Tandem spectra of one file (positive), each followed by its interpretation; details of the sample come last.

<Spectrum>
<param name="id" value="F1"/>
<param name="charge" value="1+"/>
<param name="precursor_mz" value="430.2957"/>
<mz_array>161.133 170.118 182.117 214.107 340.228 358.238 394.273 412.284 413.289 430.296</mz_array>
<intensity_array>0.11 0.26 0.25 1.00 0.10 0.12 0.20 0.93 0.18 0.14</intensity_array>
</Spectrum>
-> [M+H]+ of C26H39NO4; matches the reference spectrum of CCC(C)c1c(O)c(C(=O)C2C3C(C)CC(C)CC3C=CC2C2(C)OC2C)c(O)n1C. Stereochemistry is not determined. Elutes at 4.2 min.
Peaks: 430.296 C26H40NO4+ (precursor); 412.284 C26H38NO3+ (loss of H2O); 394.273 C26H36NO2+ (loss of 2 H2O); 358.238 C22H32NO3+ (*C1C=CC2CC(C)CC(C)C2C1C(=O)c1c(O)c(C(C)CC)n(C)c1O); 340.228 C22H30NO2+ (loss of C4H10O2); 214.107 C10H16NO4+; 182.117 C10H16NO2+; 170.118 C9H16NO2+ (*c1c(O)c(C(C)CC)n(C)c1O); 161.133 C12H17+

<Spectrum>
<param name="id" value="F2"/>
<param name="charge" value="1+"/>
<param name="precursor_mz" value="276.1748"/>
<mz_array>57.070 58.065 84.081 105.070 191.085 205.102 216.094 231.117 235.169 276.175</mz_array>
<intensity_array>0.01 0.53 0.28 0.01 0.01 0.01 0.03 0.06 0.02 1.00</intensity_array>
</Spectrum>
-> Tentative: cyclobenzaprine (C20H21N, [M+H]+), c1ccc2c(c1)C=Cc1ccccc1C2=CCCN(C)C, or a close isomer. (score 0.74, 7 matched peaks). Elutes at 4.2 min.
Peaks: 276.175 C20H22N+ (precursor); 231.117 C18H15+ (loss of C2H7N); 205.102 C16H13+ (loss of C4H9N); 191.085 C15H11+ (loss of C5H11N); 105.070 C8H9+ (loss of C12H13N); 84.081 C5H10N+ (loss of C15H12); 58.065 C3H8N+

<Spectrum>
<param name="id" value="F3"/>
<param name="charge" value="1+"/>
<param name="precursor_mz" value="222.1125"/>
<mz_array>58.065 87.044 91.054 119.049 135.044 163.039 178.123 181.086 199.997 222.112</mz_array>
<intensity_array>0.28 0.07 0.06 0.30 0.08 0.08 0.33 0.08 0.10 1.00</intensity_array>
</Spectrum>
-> The ion is C12H16NO3+. Elutes at 4.4 min.
Peaks: 222.112 C12H16NO3+ (precursor); 181.086 C10H13O3+ (loss of C2H3N); 178.123 C11H16NO+ (loss of CO2); 163.039 C9H7O3+ (loss of C3H9N); 135.044 C8H7O2+ (loss of C4H9NO); 119.049 C8H7O+ (loss of C4H9NO2); 91.054 C7H7+ (loss of C5H9NO3); 87.044 C4H7O2+ (loss of C8H9NO); 58.065 C3H8N+ (loss of C9H8O3)

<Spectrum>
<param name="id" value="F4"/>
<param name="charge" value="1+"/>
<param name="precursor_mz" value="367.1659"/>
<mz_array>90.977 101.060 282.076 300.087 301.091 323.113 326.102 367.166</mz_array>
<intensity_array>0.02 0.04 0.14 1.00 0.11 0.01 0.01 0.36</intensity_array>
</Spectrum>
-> Not annotated. Elutes at 4.5 min.

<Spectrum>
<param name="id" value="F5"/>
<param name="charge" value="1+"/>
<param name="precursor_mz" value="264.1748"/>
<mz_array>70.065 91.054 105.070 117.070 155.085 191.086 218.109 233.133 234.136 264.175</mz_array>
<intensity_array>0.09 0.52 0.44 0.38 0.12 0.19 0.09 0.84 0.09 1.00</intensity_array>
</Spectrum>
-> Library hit: Nortriptyline; C19H21N; [M+H]+; CNCCC=C1c2ccccc2CCc2ccccc21. Elutes at 4.5 min.
Peaks: 264.175 C19H22N+ (precursor); 233.133 C18H17+ (loss of CH5N); 218.109 C17H14+•; 191.086 C15H11+ (loss of C4H11N); 155.085 C12H11+ (loss of C7H11N); 117.070 C9H9+ (loss of C10H13N); 105.070 C8H9+ (loss of C11H13N); 91.054 C7H7+ benzyl/tropylium; 70.065 C4H8N+ (loss of C15H14)

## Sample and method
Acquired on: Q Exactive
Run details: method: C18 reverse phase, positive ESI, Q Exactive; run type: standard; extract: ethyl acetate
Title: Chemical and Genetic Fungal Diversity
